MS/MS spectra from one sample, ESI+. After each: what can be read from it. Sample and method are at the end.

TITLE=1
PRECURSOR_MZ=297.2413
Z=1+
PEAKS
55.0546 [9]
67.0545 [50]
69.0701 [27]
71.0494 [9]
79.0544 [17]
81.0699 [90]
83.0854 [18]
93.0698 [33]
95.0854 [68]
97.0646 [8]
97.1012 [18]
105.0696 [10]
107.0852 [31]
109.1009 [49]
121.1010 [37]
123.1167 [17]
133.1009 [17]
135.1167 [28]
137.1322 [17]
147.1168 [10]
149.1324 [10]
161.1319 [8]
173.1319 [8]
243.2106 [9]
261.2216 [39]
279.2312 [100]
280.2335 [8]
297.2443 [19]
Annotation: Ion formula C18H33O3+; adduct and structure open. RT = 4.4 min.
Annotated peaks: 55.0546 C4H7+; 67.0545 C5H7+; 69.0701 C5H9+; 71.0494 C4H7O+; 79.0544 C6H7+; 81.0699 C6H9+; 83.0854 C6H11+; 93.0698 C7H9+; 95.0854 C7H11+; 97.0646 C6H9O+; 97.1012 C7H13+; 105.0696 C8H9+; 107.0852 C8H11+; 109.1009 C8H13+; 121.1010 C9H13+; 123.1167 C9H15+; 133.1009 C10H13+; 135.1167 C10H15+; 137.1322 C10H17+; 147.1168 C11H15+; 149.1324 C11H17+; 161.1319 C12H17+; 243.2106 C18H27+ (loss of 3 H2O); 261.2216 C18H29O+ (loss of 2 H2O); 279.2312 C18H31O2+ (loss of H2O); 297.2443 C18H33O3+ precursor

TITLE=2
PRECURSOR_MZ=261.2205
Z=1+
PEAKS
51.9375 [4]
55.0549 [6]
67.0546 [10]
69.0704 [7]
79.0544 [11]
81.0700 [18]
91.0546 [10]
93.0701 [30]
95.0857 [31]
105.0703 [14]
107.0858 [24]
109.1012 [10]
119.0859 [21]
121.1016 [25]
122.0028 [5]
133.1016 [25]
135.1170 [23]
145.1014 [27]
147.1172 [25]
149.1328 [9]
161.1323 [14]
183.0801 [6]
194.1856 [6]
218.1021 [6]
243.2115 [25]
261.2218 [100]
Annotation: Ion formula C18H29O+; adduct and structure open. RT = 4.4 min.
Annotated peaks: 55.0549 C4H7+; 67.0546 C5H7+; 69.0704 C5H9+; 79.0544 C6H7+; 81.0700 C6H9+; 91.0546 C7H7+; 93.0701 C7H9+; 95.0857 C7H11+; 105.0703 C8H9+; 107.0858 C8H11+; 109.1012 C8H13+; 119.0859 C9H11+; 121.1016 C9H13+; 133.1016 C10H13+; 135.1170 C10H15+; 145.1014 C11H13+; 147.1172 C11H15+; 149.1328 C11H17+; 161.1323 C12H17+; 243.2115 C18H27+ (loss of H2O); 261.2218 C18H29O+ precursor

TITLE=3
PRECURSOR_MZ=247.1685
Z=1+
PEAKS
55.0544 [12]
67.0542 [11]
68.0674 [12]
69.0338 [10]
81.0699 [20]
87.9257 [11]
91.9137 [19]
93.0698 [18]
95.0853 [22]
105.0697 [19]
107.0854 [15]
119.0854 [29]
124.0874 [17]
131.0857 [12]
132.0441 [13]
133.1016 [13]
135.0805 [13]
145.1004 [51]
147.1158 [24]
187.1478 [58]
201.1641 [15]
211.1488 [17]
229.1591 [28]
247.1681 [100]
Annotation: Ion formula C16H23O2+; adduct and structure open. RT = 4.4 min.
Annotated peaks: 55.0544 C4H7+; 67.0542 C5H7+; 69.0338 C4H5O+; 81.0699 C6H9+; 93.0698 C7H9+; 95.0853 C7H11+; 105.0697 C8H9+; 107.0854 C8H11+; 119.0854 C9H11+; 131.0857 C10H11+; 133.1016 C10H13+; 135.0805 C9H11O+; 145.1004 C11H13+; 147.1158 C11H15+; 187.1478 C14H19+ (loss of C2H4O2); 201.1641 C15H21+ (loss of CH2O2); 211.1488 C16H19+ (loss of 2 H2O); 229.1591 C16H21O+ (loss of H2O); 247.1681 C16H23O2+ precursor

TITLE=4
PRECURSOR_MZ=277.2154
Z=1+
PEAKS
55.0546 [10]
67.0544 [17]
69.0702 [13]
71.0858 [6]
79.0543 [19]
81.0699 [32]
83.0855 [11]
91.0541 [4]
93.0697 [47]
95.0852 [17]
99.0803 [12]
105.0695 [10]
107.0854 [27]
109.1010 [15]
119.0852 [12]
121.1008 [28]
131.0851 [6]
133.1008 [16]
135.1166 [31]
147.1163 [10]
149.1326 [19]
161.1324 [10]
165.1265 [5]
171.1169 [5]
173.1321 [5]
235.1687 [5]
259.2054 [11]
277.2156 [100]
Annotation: Ion formula C18H29O2+; adduct and structure open. RT = 4.4 min.
Annotated peaks: 55.0546 C4H7+; 67.0544 C5H7+; 69.0702 C5H9+; 71.0858 C5H11+; 79.0543 C6H7+; 81.0699 C6H9+; 83.0855 C6H11+; 91.0541 C7H7+; 93.0697 C7H9+; 95.0852 C7H11+; 99.0803 C6H11O+; 105.0695 C8H9+; 107.0854 C8H11+; 109.1010 C8H13+; 119.0852 C9H11+; 121.1008 C9H13+; 131.0851 C10H11+; 133.1008 C10H13+; 135.1166 C10H15+; 147.1163 C11H15+; 149.1326 C11H17+; 161.1324 C12H17+; 165.1265 C11H17O+; 173.1321 C13H17+; 235.1687 C15H23O2+ (loss of C3H6); 259.2054 C18H27O+ (loss of H2O); 277.2156 C18H29O2+ precursor

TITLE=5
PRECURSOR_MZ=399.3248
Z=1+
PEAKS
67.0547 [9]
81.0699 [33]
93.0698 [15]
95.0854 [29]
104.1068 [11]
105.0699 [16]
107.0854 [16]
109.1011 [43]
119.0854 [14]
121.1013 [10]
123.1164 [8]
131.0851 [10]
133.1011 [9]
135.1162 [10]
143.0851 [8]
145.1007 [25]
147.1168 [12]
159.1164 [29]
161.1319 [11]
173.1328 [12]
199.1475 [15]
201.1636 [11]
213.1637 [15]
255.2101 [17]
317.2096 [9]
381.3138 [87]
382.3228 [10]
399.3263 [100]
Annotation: Ion formula C27H43O2+; adduct and structure open. RT = 4.4 min.
Annotated peaks: 67.0547 C5H7+; 81.0699 C6H9+; 93.0698 C7H9+; 95.0854 C7H11+; 105.0699 C8H9+; 107.0854 C8H11+; 109.1011 C8H13+; 119.0854 C9H11+; 121.1013 C9H13+; 123.1164 C9H15+; 131.0851 C10H11+; 133.1011 C10H13+; 135.1162 C10H15+; 143.0851 C11H11+; 145.1007 C11H13+; 147.1168 C11H15+; 159.1164 C12H15+; 161.1319 C12H17+; 173.1328 C13H17+; 199.1475 C15H19+; 201.1636 C15H21+; 213.1637 C16H21+; 255.2101 C19H27+; 381.3138 C27H41O+ (loss of H2O); 382.3228 C27H42O+•; 399.3263 C27H43O2+ precursor

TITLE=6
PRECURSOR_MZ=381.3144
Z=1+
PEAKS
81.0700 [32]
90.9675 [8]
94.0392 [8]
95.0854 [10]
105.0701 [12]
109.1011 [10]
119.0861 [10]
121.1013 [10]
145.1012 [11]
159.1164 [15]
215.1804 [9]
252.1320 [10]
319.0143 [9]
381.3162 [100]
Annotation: Ion formula C27H41O+; adduct and structure open. RT = 4.4 min.
Annotated peaks: 81.0700 C6H9+; 95.0854 C7H11+; 105.0701 C8H9+; 109.1011 C8H13+; 119.0861 C9H11+; 121.1013 C9H13+; 145.1012 C11H13+; 159.1164 C12H15+; 381.3162 C27H41O+ precursor
Structure candidates, most likely first: Secalciferol, C=C1CCC(O)CC1=CC=C1CCCC2(C)C1CCC2C(C)CCC(O)C(C)(C)O as [M+H-2H2O]+ (0.30); Cc1cccc(C)c1C1CCC2C3CCC4CC(O)CCC4(C)C3CCC12C as [M+H]+ (0.09); C=C1C(=CC=C2CCCC3(C)C2CCC3C(C)C=CCC2CC2)CCCC1O as [M+H]+ (0.06); not listed (0.55)

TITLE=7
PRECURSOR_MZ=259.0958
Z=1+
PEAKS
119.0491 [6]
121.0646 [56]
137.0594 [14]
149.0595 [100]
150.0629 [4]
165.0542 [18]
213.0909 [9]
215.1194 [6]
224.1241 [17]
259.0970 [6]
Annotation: Ion formula C15H15O4+; adduct and structure open. RT = 4.5 min.
Annotated peaks: 119.0491 C8H7O+; 121.0646 C8H9O+; 137.0594 C8H9O2+; 149.0595 C9H9O2+; 165.0542 C9H9O3+ (loss of C6H6O); 213.0909 C14H13O2+ (loss of CH2O2); 259.0970 C15H15O4+ precursor

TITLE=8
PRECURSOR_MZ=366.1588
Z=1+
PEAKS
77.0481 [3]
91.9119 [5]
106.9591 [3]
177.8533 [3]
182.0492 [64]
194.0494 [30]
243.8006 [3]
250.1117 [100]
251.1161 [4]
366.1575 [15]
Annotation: Ion C16H24N5O3S+, likely [M+H]+ of C16H23N5O3S; structure open. Class: Purine nucleosides. RT = 4.5 min.
Annotated peaks: 182.0492 C6H8N5S+; 194.0494 C7H8N5S+; 250.1117 C11H16N5S+; 366.1575 C16H24N5O3S+ precursor
Structure candidates for C16H23N5O3S [M+H]+, most likely first: CSc1nc(NCC=C(C)C)c2ncn(C3CC(O)C(CO)O3)c2n1 (in silico) (0.19); not listed (0.81)

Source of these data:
Organism or sample type: Mus musculus
MS platform: Q Exactive
Run details: treatment: MV; time: pre sleep deprivation; strain: C57BL/6N; method: C18 reverse phase, positive mode, Q Exactive; material: stool; extract: methanol-water (1:1); latitude and longitude as deposited: 42.06 N, 87.67 W; sleep: ad libitum
Project: ONR Primary - Stool
